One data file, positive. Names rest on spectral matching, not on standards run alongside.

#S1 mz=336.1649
55.987;31
70.065;49
81.070;262 "C6H9+"
85.028;70 "C4H5O2+"
99.080;63 "C6H11O+"
107.086;71 "C8H11+"
120.081;63
125.096;1000 "C8H13O+"
126.100;62
129.104;37
141.018;38
143.107;511 "C8H15O2+ (loss of C6H11NO6)"
159.028;52 "C6H7O5+ (loss of C8H19NO3)"
181.098;41
183.144;39
191.118;42
319.137;45
Interpretation: Ion C14H26NO8+, likely [M+NH4]+ of C14H22O8; structure open. Retention time: 2.4 min.

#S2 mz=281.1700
60.045;129 "C2H6NO+"
84.044;95 "C4H6NO+ (loss of C7H19NO5)"
96.044;70 "C5H6NO+ (loss of C6H19NO5)"
97.028;30
98.060;66 "C5H8NO+ (loss of C6H17NO5)"
110.071;51
126.055;685 "C6H8NO2+ (loss of C5H17NO4)"
127.039;30
138.055;396 "C7H8NO2+ (loss of C4H17NO4)"
144.065;396 "C6H10NO3+ (loss of C5H15NO3)"
168.065;140 "C8H10NO3+ (loss of C3H15NO3)"
186.076;594 "C8H12NO4+ (loss of C3H13NO2)"
187.079;36
204.087;1000 "C8H14NO5+ (loss of C3H11NO)"
205.089;41
236.113;305 "C9H18NO6+ (loss of C2H7N)"
Interpretation: Ion C11H25N2O6+, likely [M+NH4]+ of C11H21NO6; structure open. Likely class: Organooxygen compounds. Retention time: 0.4 min.
Ranked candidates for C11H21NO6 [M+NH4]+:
- 0.41 CC(=O)NC1C(OC(C)C)OC(CO)C(O)C1O
- 0.26 CCCOC1OC(CO)C(O)C(O)C1NC(C)=O
- 0.33 something else

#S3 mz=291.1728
61.011;30
84.081;379 "C5H10N+"
132.084;1000 "C6H14NS+ (loss of C7H13NO3)"
291.173;142 "precursor"
Interpretation: Ion C13H27N2O3S+, likely [M+H]+ of C13H26N2O3S; structure open. Likely class: Carboxylic acids and derivatives. Retention time: 2.1 min.

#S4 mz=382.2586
74.060;16 "C3H8NO+"
82.065;17 "C5H8N+"
91.054;48 "C7H7+"
94.065;50 "C6H8N+"
105.070;35 "C8H9+"
116.071;17 "C5H10NO2+"
121.065;35 "C8H9O+"
208.170;10 "C13H22NO+ (loss of C8H14O4)"
212.165;21 "C12H22NO2+ (loss of C9H14O3)"
214.181;10
226.180;33 "C13H24NO2+ (loss of C8H12O3)"
230.175;60 "C12H24NO3+ (loss of C9H12O2)"
242.174;10
244.190;76 "C13H26NO3+ (loss of C8H10O2)"
260.184;19
310.215;29 "C18H30O4+•"
328.226;40 "C21H30NO2+ (loss of 3 H2O)"
346.237;60 "C21H32NO3+ (loss of 2 H2O)"
347.239;10
364.249;125 "C21H34NO4+ (loss of H2O)"
365.252;18
382.259;1000 "precursor"
Interpretation: Ion C21H36NO5+, likely [M+H]+ of C21H35NO5; structure open. Retention time: 2.7 min.

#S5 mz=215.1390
55.907;31
57.070;32
70.065;251 "C4H8N+ (loss of C6H11NO3)"
72.081;743 "C4H10N+ (loss of C6H9NO3)"
74.097;41 "C4H12N+ (loss of C6H7NO3)"
84.960;132
86.096;41 "C5H12N+ (loss of C5H7NO3)"
95.085;38
97.028;39
102.091;41 "C5H12NO+ (loss of C5H7NO2)"
116.071;1000 "C5H10NO2+ (loss of C5H9NO)"
151.075;70 "C9H11O2+ (loss of CH8N2O)"
157.026;210
158.928;58
176.938;251
192.948;64
194.948;45
198.076;56
204.934;58
215.140;56 "precursor"
Interpretation: Ion C10H19N2O3+, likely [M+H]+ of C10H18N2O3; structure open. Likely class: Carboxylic acids and derivatives. Retention time: 0.6 min.
Ranked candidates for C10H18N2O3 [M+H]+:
- 0.13 Valylproline, CC(C)C(N)C(=O)N1CCCC1C(=O)O
- 0.05 1-[(2S)-2-aminopentanoyl]pyrrolidine-2-carboxylic acid, CCCC(N)C(=O)N1CCCC1C(=O)O (in silico)
- 0.82 something else

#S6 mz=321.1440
122.060;468 "C7H8NO+ (loss of C9H13NO4)"
136.076;1000 "C8H10NO+ (loss of C8H11NO4)"
137.079;34
150.055;617 "C8H8NO2+ (loss of C8H13NO3)"
164.071;502 "C9H10NO2+ (loss of C7H11NO3)"
168.066;58 "C8H10NO3+ (loss of C8H11NO2)"
182.081;314 "C9H12NO3+ (loss of C7H9NO2)"
196.097;35
Interpretation: Composition C16H21N2O5+; not identified further. Retention time: 2.6 min.

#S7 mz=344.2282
72.081;276
86.096;70
89.060;1000 "C4H9O2+"
133.086;529 "C6H13O3+"
177.112;118 "C8H17O4+ (loss of C6H17NO4)"
214.120;60
232.928;58
250.938;59
326.371;61
327.202;260 "C14H31O8+ (loss of NH3)"
Interpretation: Composition C14H34NO8+; not identified further. Retention time: 2.2 min.

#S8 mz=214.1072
84.960;99
88.076;87 "C4H10NO+ (loss of C6H6O3)"
122.060;73 "C7H8NO+ (loss of C3H8O3)"
131.930;86
136.075;348 "C8H10NO+ (loss of C2H6O3)"
149.940;314
154.086;670 "C8H12NO2+ (loss of C2H4O2)"
155.070;813 "C8H11O3+ (loss of C2H5NO)"
158.928;103
165.055;1000 "C9H9O3+ (loss of CH7NO)"
168.025;41
168.102;257 "C9H14NO2+ (loss of CH2O2)"
169.972;41
176.938;87
190.988;46
196.097;678 "C10H14NO3+ (loss of H2O)"
197.081;202 "C10H13O4+ (loss of NH3)"
Interpretation: Composition C10H16NO4+; not identified further. Retention time: 2.5 min.

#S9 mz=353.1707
86.096;71 "C5H12N+"
108.081;107 "C7H10N+"
124.075;114 "C7H10NO+"
130.065;281 "C9H8N+"
142.065;135 "C10H8N+"
148.077;98 "C9H10NO+"
158.060;1000 "C10H8NO+ (loss of C7H17NO5)"
166.086;158 "C9H12NO2+ (loss of C8H13NO4)"
168.102;71 "C9H14NO2+ (loss of C8H11NO4)"
204.065;800 "C11H10NO3+ (loss of C6H15NO3)"
265.154;438 "C14H21N2O3+ (loss of C3H4O3)"
293.146;84
307.164;570 "C16H23N2O4+ (loss of CH2O2)"
325.176;379 "C16H25N2O5+ (loss of CO)"
Interpretation: Ion formula probably C17H25N2O6+. Retention time: 2.7 min.

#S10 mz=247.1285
52.981;44
55.055;47 "C4H7+ (loss of C6H12N2O5)"
70.065;1000 "C4H8N+ (loss of C6H11NO5)"
72.081;639 "C4H10N+ (loss of C6H9NO5)"
84.044;194 "C4H6NO+ (loss of C6H13NO4)"
84.081;71 "C5H10N+ (loss of C5H9NO5)"
84.959;56
86.096;201 "C5H12N+ (loss of C5H7NO5)"
97.064;78 "C6H9O+ (loss of C4H10N2O4)"
100.076;69 "C5H10NO+ (loss of C5H9NO4)"
103.046;50
118.086;396 "C5H12NO2+ (loss of C5H7NO3)"
120.047;71
124.087;108
130.050;113 "C5H8NO3+ (loss of C5H11NO2)"
143.118;356 "C7H15N2O+ (loss of C3H4O4)"
168.065;74 "C8H10NO3+ (loss of C2H9NO2)"
183.113;190 "C9H15N2O2+ (loss of CH2O2 + H2O)"
184.097;210 "C9H14NO3+ (loss of CH5NO2)"
201.935;54
224.927;500
Interpretation: Ion C10H19N2O5+, likely [M+H]+ of C10H18N2O5; structure open. Likely class: Carboxylic acids and derivatives. Retention time: 0.5 min.
Ranked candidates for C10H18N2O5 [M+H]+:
- 0.47 gamma-glutamylvaline, CC(C)C(NC(=O)CCC(N)C(=O)O)C(=O)O
- 0.06 H-glu-val-oh, CC(C)C(NC(=O)C(N)CCC(=O)O)C(=O)O
- 0.05 2-amino-5-[[(1S)-1-carboxybutyl]amino]-5-oxopentanoic acid, CCCC(NC(=O)CCC(N)C(=O)O)C(=O)O
- 0.42 something else

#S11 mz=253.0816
84.081;34
84.960;60
118.065;231 "C8H8N+ (loss of C3H5NO5)"
120.081;987 "C8H10N+ (loss of C3H3NO5)"
136.062;287
136.075;207 "C8H10NO+ (loss of C3H3NO4)"
137.046;112
144.044;78 "C9H6NO+ (loss of C2H7NO4)"
161.071;304 "C9H9N2O+ (loss of C2H4O4)"
172.039;204 "C10H6NO2+ (loss of CH7NO3)"
182.081;123 "C9H12NO3+ (loss of C2HNO2)"
193.061;58 "C9H9N2O3+ (loss of C2H4O2)"
193.097;64
195.112;264
207.076;338 "C10H11N2O3+ (loss of CH2O2)"
208.061;166 "C10H10NO4+ (loss of CH3NO)"
253.082;1000 "precursor"
Interpretation: Ion C11H13N2O5+, likely [M+H]+ of C11H12N2O5; structure open. Likely class: Carboxylic acids and derivatives. Retention time: 0.4 min.
Ranked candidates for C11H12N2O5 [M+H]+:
- 0.11 NC(=O)C(=O)NC(Cc1ccc(O)cc1)C(=O)O (in silico)
- 0.89 something else

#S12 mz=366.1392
60.045;203 "C2H6NO+"
90.976;93
121.028;200 "C7H5O2+"
136.039;62 "C7H6NO2+"
138.055;88 "C7H8NO2+"
150.055;207 "C8H8NO2+"
151.039;477 "C8H7O3+"
152.070;72 "C8H10NO2+"
167.033;78 "C8H7O4+ (loss of C6H17NO6)"
178.050;92 "C9H8NO3+ (loss of C5H16O7)"
179.034;1000 "C9H7O4+ (loss of C5H17NO6)"
182.045;285 "C8H8NO4+ (loss of C6H16O6)"
182.082;71 "C9H12NO3+ (loss of C5H12O7)"
196.060;104 "C9H10NO4+ (loss of C5H14O6)"
197.044;216 "C9H9O5+ (loss of C5H15NO5)"
238.071;102 "C11H12NO5+ (loss of C3H12O5)"
298.089;63
301.138;298
302.140;74
316.102;517 "C13H18NO8+ (loss of CH6O2)"
333.166;234
334.167;95
Interpretation: Ion C14H24NO10+, likely [M+H]+ of C14H23NO10; structure open. Likely class: Organooxygen compounds. Retention time: 0.4 min.
Ranked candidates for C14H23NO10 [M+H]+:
- 0.35 N-acetyl-9-O-acetyl-2-O-methyl-alpha-neuraminic acid, COC1(C(=O)O)CC(O)C(NC(C)=O)C(C(O)C(O)COC(C)=O)O1
- 0.07 COC(COC(C)=O)C(O)C1OC(O)(C(=O)O)CC(O)C1NC(C)=O
- 0.05 COC1(C(=O)O)CC(OC(C)=O)C(NC(C)=O)C(C(O)C(O)CO)O1
- 0.03 COC(CO)C(O)C1OC(O)(C(=O)O)CC(OC(C)=O)C1NC(C)=O
- 0.50 something else

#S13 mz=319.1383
81.070;232 "C6H9+"
85.028;159 "C4H5O2+"
107.085;238 "C8H11+"
113.024;62 "C5H5O3+"
125.096;1000 "C8H13O+ (loss of C6H10O7)"
131.034;82 "C5H7O4+ (loss of C9H16O4)"
141.018;124 "C6H5O4+ (loss of C8H18O4)"
143.107;158 "C8H15O2+ (loss of C6H8O6)"
159.029;36
Interpretation: Composition C14H23O8+; not identified further. Retention time: 2.4 min.

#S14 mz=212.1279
84.960;45
124.076;1000 "C7H10NO+ (loss of C4H8O2)"
125.079;61
138.091;288 "C8H12NO+ (loss of C3H6O2)"
166.123;108 "C10H16NO+ (loss of CH2O2)"
194.117;168 "C11H16NO2+ (loss of H2O)"
212.129;193 "precursor"
Interpretation: Composition C11H18NO3+; not identified further. Retention time: 2.5 min.

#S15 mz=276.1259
79.055;40 "C6H7+ (loss of C6H15NO4S)"
84.960;37
87.044;56 "C4H7O2+ (loss of C8H15NO2S)"
91.054;112 "C7H7+ (loss of C5H15NO4S)"
93.070;203 "C7H9+ (loss of C5H13NO4S)"
99.987;69
107.049;38
107.086;40
117.070;169 "C9H9+ (loss of C3H13NO4S)"
121.065;288 "C8H9O+ (loss of C4H13NO3S)"
135.080;679 "C9H11O+ (loss of C3H11NO3S)"
145.065;42 "C10H9O+ (loss of C2H13NO3S)"
153.091;197 "C9H13O2+ (loss of C3H9NO2S)"
163.075;1000 "C10H11O2+ (loss of C2H11NO2S)"
172.097;126 "C8H14NO3+ (loss of C4H8OS)"
181.086;755 "C10H13O3+ (loss of C2H9NOS)"
199.096;395 "C10H15O4+ (loss of C2H7NS)"
205.087;48
223.097;55
253.880;60
259.100;557 "C12H19O4S+ (loss of NH3)"
276.125;52 "precursor"
Interpretation: Ion C12H22NO4S+, likely [M+NH4]+ of C12H18O4S; structure open. Retention time: 2.5 min.

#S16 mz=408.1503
60.045;72 "C2H6NO+"
111.027;68
117.146;55
117.156;68
150.055;231 "C8H8NO2+"
151.039;502 "C8H7O3+"
178.050;257 "C9H8NO3+"
179.034;1000 "C9H7O4+"
182.044;91 "C8H8NO4+"
196.060;121 "C9H10NO4+"
220.061;75 "C11H10NO4+ (loss of C5H16O7)"
238.071;227
346.761;65
358.115;203 "C15H20NO9+ (loss of CH6O2)"
Interpretation: Ion C16H26NO11+, likely [M+H]+ of C16H25NO11; structure open. Retention time: 0.9 min.
Ranked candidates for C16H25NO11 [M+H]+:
- 0.08 COC1(C(=O)O)CC(O)C(NC(C)=O)C(C(OC(C)=O)C(O)COC(C)=O)O1 (in silico)
- 0.04 COC1(C(=O)O)CC(OC(C)=O)C(NC(C)=O)C(C(O)C(O)COC(C)=O)O1
- 0.88 something else

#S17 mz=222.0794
85.028;239 "C4H5O2+ (loss of C4H11NO2S)"
99.044;55 "C5H7O2+ (loss of C3H9NO2S)"
127.039;49 "C6H7O3+ (loss of C2H9NOS)"
145.050;1000 "C6H9O4+ (loss of C2H7NS)"
146.053;42
205.053;217 "C8H13O4S+ (loss of NH3)"
Interpretation: Composition C8H16NO4S+; not identified further. Retention time: 0.4 min.

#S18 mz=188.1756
70.065;399 "C4H8N+ (loss of C5H14N2O)"
72.081;1000 "C4H10N+ (loss of C5H12N2O)"
84.044;80 "C4H6NO+ (loss of C5H16N2)"
84.081;433 "C5H10N+ (loss of C4H12N2O)"
100.076;721 "C5H10NO+ (loss of C4H12N2)"
113.000;159
114.091;91 "C6H12NO+ (loss of C3H10N2)"
116.071;162
117.102;124 "C5H13N2O+ (loss of C4H9N)"
118.086;81
126.091;159
129.102;346 "C6H13N2O+ (loss of C3H9N)"
130.086;182
142.086;52
144.014;77
146.030;68
147.113;59
162.025;81
166.000;80
171.149;395 "C9H19N2O+ (loss of NH3)"
184.012;327
188.176;351 "precursor"
Interpretation: Formula C9H21N3O, ion [M+H]+. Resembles N1-Acetylspermidine (CC(=O)NCCCNCCCCN) but not peak for peak; possibly an isomer. Retention time: 0.3 min.

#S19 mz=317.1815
70.065;235 "C4H8N+"
72.081;430 "C4H10N+"
84.044;95 "C4H6NO+"
84.081;57 "C5H10N+"
86.096;1000 "C5H12N+"
89.071;48 "C3H9N2O+"
102.055;252 "C4H8NO2+"
118.087;63 "C5H12NO2+ (loss of C8H13N3O3)"
130.050;260 "C5H8NO3+ (loss of C8H17N3O2)"
133.060;50 "C4H9N2O3+ (loss of C9H16N2O2)"
143.118;196 "C7H15N2O+ (loss of C6H10N2O4)"
147.076;377 "C5H11N2O3+ (loss of C8H14N2O2)"
155.082;101 "C7H11N2O2+ (loss of C6H14N2O3)"
157.134;262 "C8H17N2O+ (loss of C5H8N2O4)"
171.149;105 "C9H19N2O+ (loss of C4H6N2O4)"
173.093;225 "C7H13N2O3+ (loss of C6H12N2O2)"
187.071;85 "C7H11N2O4+ (loss of C6H14N2O)"
197.129;48 "C10H17N2O2+ (loss of C3H8N2O3)"
199.144;72 "C10H19N2O2+ (loss of C3H6N2O3)"
201.087;221 "C8H13N2O4+ (loss of C5H12N2O)"
217.119;61 "C9H17N2O4+ (loss of C4H8N2O)"
229.118;58 "C10H17N2O4+ (loss of C3H8N2O)"
Interpretation: Ion C13H25N4O5+, likely [M+H]+ of C13H24N4O5; structure open. Retention time: 0.5 min.

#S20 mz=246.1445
69.070;252 "C5H9+ (loss of C5H11N3O4)"
70.066;170 "C4H8N+ (loss of C6H12N2O4)"
72.081;76 "C4H10N+ (loss of C6H10N2O4)"
84.081;80 "C5H10N+ (loss of C5H10N2O4)"
86.096;808 "C5H12N+ (loss of C5H8N2O4)"
87.055;480 "C3H7N2O+ (loss of C7H13NO3)"
98.024;215 "C4H4NO2+ (loss of C6H16N2O2)"
104.053;94
110.024;95 "C5H4NO2+ (loss of C5H16N2O2)"
113.108;70 "C6H13N2+ (loss of C4H7NO4)"
116.071;195 "C5H10NO2+ (loss of C5H10N2O2)"
124.039;94 "C6H6NO2+ (loss of C4H14N2O2)"
124.087;91 "C6H10N3+ (loss of C4H10O4)"
132.102;236 "C6H14NO2+ (loss of C4H6N2O2)"
141.102;958 "C7H13N2O+ (loss of C3H7NO3)"
143.118;448 "C7H15N2O+ (loss of C3H5NO3)"
166.086;1000 "C9H12NO2+ (loss of CH8N2O2)"
183.113;195 "C9H15N2O2+ (loss of CH5NO2)"
187.108;614 "C8H15N2O3+ (loss of C2H5NO)"
200.139;255 "C9H18N3O2+ (loss of CH2O2)"
212.092;911
229.118;593 "C10H17N2O4+ (loss of NH3)"
Interpretation: Ion C10H20N3O4+, likely [M+H]+ of C10H19N3O4; structure open. Likely class: Carboxylic acids and derivatives. Retention time: 0.5 min.
Ranked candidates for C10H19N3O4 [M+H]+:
- 0.18 Asparaginyl-Isoleucine, CCC(C)C(NC(=O)C(N)CC(N)=O)C(=O)O
- 0.04 Asn-Leu, CC(C)CC(NC(=O)C(N)CC(N)=O)C(=O)O
- 0.78 something else

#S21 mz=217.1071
55.055;107 "C4H7+ (loss of C6H10O5)"
73.029;35
83.049;160 "C5H7O+ (loss of C5H10O4)"
87.044;77 "C4H7O2+ (loss of C6H10O3)"
89.060;161 "C4H9O2+ (loss of C6H8O3)"
101.060;182 "C5H9O2+ (loss of C5H8O3)"
111.044;734 "C6H7O2+ (loss of C4H10O3)"
128.951;75
129.055;269 "C6H9O3+ (loss of C4H8O2)"
155.070;1000 "C8H11O3+ (loss of C2H6O2)"
156.073;36
157.026;38
158.081;73
173.081;974 "C8H13O4+ (loss of C2H4O)"
174.084;65
176.971;143
194.944;171
194.982;31
199.096;104 "C10H15O4+ (loss of H2O)"
217.107;740 "precursor"
Interpretation: Composition C10H17O5+; not identified further. Retention time: 2.7 min.

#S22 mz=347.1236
50.919;47
70.065;61 "C4H8N+"
86.097;134 "C5H12N+"
138.054;60 "C7H8NO2+"
166.048;98
241.097;122 "C14H13N2O2+ (loss of C3H6O4)"
249.145;95
256.094;76 "C12H16O6+•"
283.111;68
287.103;284 "C15H15N2O4+ (loss of C2H4O2)"
301.118;309 "C16H17N2O4+ (loss of CH2O2)"
311.202;96
347.124;1000 "precursor"
Interpretation: Ion formula probably C17H19N2O6+. Retention time: 2.7 min.
Ranked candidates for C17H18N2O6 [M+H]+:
- 0.14 O=Cc1cc(CCC(=O)O)c(Cc2[nH]c(C=O)cc2CCC(=O)O)[nH]1
- 0.07 Miraxanthin V, O=C(O)C1=CC(=CC=NCCc2ccc(O)c(O)c2)CC(C(=O)O)N1
- 0.79 something else

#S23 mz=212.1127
61.029;117 "C2H5O2+ (loss of C5H13NO4)"
70.065;1000
72.081;83
85.029;233 "C4H5O2+ (loss of C3H13NO4)"
86.096;60
87.044;158 "C4H7O2+ (loss of C3H11NO4)"
91.039;226 "C3H7O3+ (loss of C4H11NO3)"
97.028;113 "C5H5O2+ (loss of C2H13NO4)"
108.044;72
110.071;60
116.071;248
124.075;71
126.055;118
126.091;71
127.039;96 "C6H7O3+ (loss of CH11NO3)"
145.049;148 "C6H9O4+ (loss of CH9NO2)"
163.060;171 "C6H11O5+ (loss of CH7NO)"
166.086;81
189.000;61
194.080;205
195.076;68
195.113;194
Interpretation: Composition C7H18NO6+; not identified further. Likely class: Organooxygen compounds. Retention time: 0.3 min.

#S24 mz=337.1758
70.065;50 "C4H8N+"
71.882;41
124.076;250 "C7H10NO+"
138.091;1000 "C8H12NO+ (loss of C9H13NO4)"
168.065;62 "C8H10NO3+ (loss of C9H15NO2)"
188.053;45
196.097;869 "C10H14NO3+ (loss of C7H11NO2)"
200.092;481 "C9H14NO4+ (loss of C8H11NO)"
206.928;48
214.107;324 "C10H16NO4+ (loss of C7H9NO)"
319.164;53
Interpretation: Best formula C17H24N2O5 as [M+H]+; not identified further. Retention time: 2.6 min.

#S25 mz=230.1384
81.070;165 "C6H9+ (loss of C5H11NO4)"
93.070;31
99.080;1000 "C6H11O+ (loss of C5H9NO3)"
100.084;35
107.085;32
109.101;229 "C8H13+ (loss of C3H7NO4)"
121.101;136 "C9H13+ (loss of C2H7NO4)"
149.096;91 "C10H13O+ (loss of CH7NO3)"
156.066;41 "C7H10NO3+ (loss of C4H10O)"
167.107;95 "C10H15O2+ (loss of CH5NO2)"
212.128;99 "C11H18NO3+ (loss of H2O)"
213.043;83
230.139;145 "precursor"
Interpretation: Composition C11H20NO4+; not identified further. Retention time: 2.7 min.

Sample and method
Organism: Mus musculus
Mass spectrometer: Q Exactive
Preparation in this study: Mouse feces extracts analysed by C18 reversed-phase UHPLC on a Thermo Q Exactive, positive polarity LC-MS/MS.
Material: feces
Genotype: Fpr1 knockout
Medium: high-fat diet
Title: SEED - Fpr1
